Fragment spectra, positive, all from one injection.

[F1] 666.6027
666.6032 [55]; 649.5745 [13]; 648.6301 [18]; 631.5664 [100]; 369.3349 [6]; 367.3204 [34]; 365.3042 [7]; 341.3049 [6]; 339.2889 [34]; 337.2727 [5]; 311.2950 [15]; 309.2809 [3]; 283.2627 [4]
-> Lipid: DG 18:1_20:1 (C41H76O5, [M+NH4]+). Eluted at 513 s.
Peaks: m/z 666.6032 C41H80NO5+ precursor | m/z 649.5745 C41H77O5+ (loss of NH3) | m/z 631.5664 C41H75O4+ (loss of H2O + NH3) | m/z 369.3349 C23H45O3+ | m/z 367.3204 C23H43O3+ | m/z 365.3042 C23H41O3+ | m/z 341.3049 C21H41O3+ | m/z 339.2889 C21H39O3+ | m/z 337.2727 C21H37O3+ | m/z 311.2950 C20H39O2+ | m/z 283.2627 C18H35O2+

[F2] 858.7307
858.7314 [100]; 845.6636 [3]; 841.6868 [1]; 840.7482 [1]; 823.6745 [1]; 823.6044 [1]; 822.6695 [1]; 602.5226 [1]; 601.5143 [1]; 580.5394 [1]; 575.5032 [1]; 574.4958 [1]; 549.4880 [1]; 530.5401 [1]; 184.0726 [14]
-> Level 3: PC O-42:1 | C50H100NO7P | [M+H]+. Only the total of carbons and double bonds is known. Eluted at 574 s.
Peaks: m/z 858.7314 C50H101NO7P+ precursor | m/z 602.5226 C35H73NO4P+ | m/z 184.0726 C5H15NO4P+

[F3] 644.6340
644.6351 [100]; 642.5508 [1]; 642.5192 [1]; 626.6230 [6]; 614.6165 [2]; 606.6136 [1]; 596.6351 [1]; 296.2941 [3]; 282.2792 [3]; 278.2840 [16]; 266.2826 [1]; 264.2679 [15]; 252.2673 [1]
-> ceramide; Cer 43:2;O2; C43H83NO3; [M+H-H2O]+. Sum composition; the individual chains are not resolved. Eluted at 520 s.
Peaks: m/z 644.6351 C43H82NO2+ precursor | m/z 626.6230 C43H80NO+ (loss of H2O) | m/z 606.6136 C40H80NO2+ (loss of C3H2) | m/z 296.2941 C19H38NO+ | m/z 282.2792 C18H36NO+ | m/z 278.2840 C19H36N+ | m/z 266.2826 C18H36N+ | m/z 264.2679 C18H34N+ | m/z 252.2673 C17H34N+

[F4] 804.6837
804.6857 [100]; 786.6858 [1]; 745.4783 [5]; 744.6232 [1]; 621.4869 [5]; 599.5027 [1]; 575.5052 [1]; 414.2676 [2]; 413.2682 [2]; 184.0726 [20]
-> Level 3: PC O-38:0 | C46H94NO7P | [M+H]+. Eluted at 543 s.
Peaks: m/z 804.6857 C46H95NO7P+ precursor | m/z 621.4869 C34H70O7P+ | m/z 184.0726 C5H15NO4P+

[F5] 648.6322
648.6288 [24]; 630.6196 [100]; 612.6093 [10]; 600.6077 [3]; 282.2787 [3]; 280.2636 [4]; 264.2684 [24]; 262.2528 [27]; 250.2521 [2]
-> Ion formula C42H82NO3+; adduct and structure open. Likely class: Sphingolipids. (p = 1.00). Eluted at 512 s.
Peaks: m/z 648.6288 C42H82NO3+ precursor | m/z 630.6196 C42H80NO2+ (loss of H2O) | m/z 612.6093 C42H78NO+ (loss of 2 H2O) | m/z 280.2636 C18H34NO+ | m/z 264.2684 C18H34N+ | m/z 262.2528 C18H32N+

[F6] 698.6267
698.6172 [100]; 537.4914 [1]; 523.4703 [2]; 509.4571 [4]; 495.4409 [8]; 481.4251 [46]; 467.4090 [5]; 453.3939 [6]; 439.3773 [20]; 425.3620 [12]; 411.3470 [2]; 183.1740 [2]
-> Level 3: TG 39:0 | C42H80O6 | [M+NH4]+. Only the total of carbons and double bonds is known. Eluted at 556 s.
Peaks: m/z 509.4571 C32H61O4+ | m/z 495.4409 C31H59O4+ | m/z 481.4251 C30H57O4+ | m/z 467.4090 C29H55O4+ | m/z 453.3939 C28H53O4+ | m/z 439.3773 C27H51O4+ | m/z 425.3620 C26H49O4+

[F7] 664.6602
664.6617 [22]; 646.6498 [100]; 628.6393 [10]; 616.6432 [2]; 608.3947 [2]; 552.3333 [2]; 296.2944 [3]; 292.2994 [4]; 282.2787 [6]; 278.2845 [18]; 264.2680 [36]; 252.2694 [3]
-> [M+H]+ of Cer 43:1;O2, C43H85NO3 (rule-based lipid annotation). Only the total of carbons and double bonds is known. Eluted at 545 s.
Peaks: m/z 664.6617 C43H86NO3+ precursor | m/z 646.6498 C43H84NO2+ (loss of H2O) | m/z 628.6393 C43H82NO+ (loss of 2 H2O) | m/z 282.2787 C18H36NO+ | m/z 278.2845 C19H36N+ | m/z 264.2680 C18H34N+

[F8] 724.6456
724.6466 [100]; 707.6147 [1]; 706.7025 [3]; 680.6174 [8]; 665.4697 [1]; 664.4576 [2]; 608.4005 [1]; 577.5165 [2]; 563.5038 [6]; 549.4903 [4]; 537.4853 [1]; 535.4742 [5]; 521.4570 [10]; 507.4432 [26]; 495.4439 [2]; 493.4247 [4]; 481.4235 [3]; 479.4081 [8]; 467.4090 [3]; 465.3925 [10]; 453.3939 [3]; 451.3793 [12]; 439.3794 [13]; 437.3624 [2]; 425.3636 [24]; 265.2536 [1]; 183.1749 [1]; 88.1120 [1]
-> Ion formula C44H86NO6+; adduct and structure open. Likely class: Glycerolipids. (p = 1.00). Eluted at 561 s.
Peaks: m/z 724.6466 C44H86NO6+ precursor | m/z 707.6147 C44H83O6+ (loss of NH3) | m/z 680.6174 C42H82NO5+ (loss of C2H4O) | m/z 577.5165 C37H69O4+ | m/z 563.5038 C36H67O4+ | m/z 549.4903 C35H65O4+ | m/z 537.4853 C34H65O4+ | m/z 535.4742 C34H63O4+ | m/z 521.4570 C33H61O4+ | m/z 507.4432 C32H59O4+ | m/z 493.4247 C31H57O4+ | m/z 481.4235 C30H57O4+ | m/z 479.4081 C30H55O4+ | m/z 467.4090 C29H55O4+ | m/z 465.3925 C29H53O4+ | m/z 453.3939 C28H53O4+ | m/z 451.3793 C28H51O4+ | m/z 439.3794 C27H51O4+ | m/z 437.3624 C27H49O4+ | m/z 425.3636 C26H49O4+

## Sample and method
Sample origin: Homo sapiens
Preparation in this study: Serum lipid extraction.
Study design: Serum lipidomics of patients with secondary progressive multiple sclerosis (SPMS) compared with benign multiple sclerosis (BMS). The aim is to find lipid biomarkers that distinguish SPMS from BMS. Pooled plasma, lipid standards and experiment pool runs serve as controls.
Sample metadata: method: LC-QTOF positive mode; clinical group: benign multiple sclerosis; material: serum
Study: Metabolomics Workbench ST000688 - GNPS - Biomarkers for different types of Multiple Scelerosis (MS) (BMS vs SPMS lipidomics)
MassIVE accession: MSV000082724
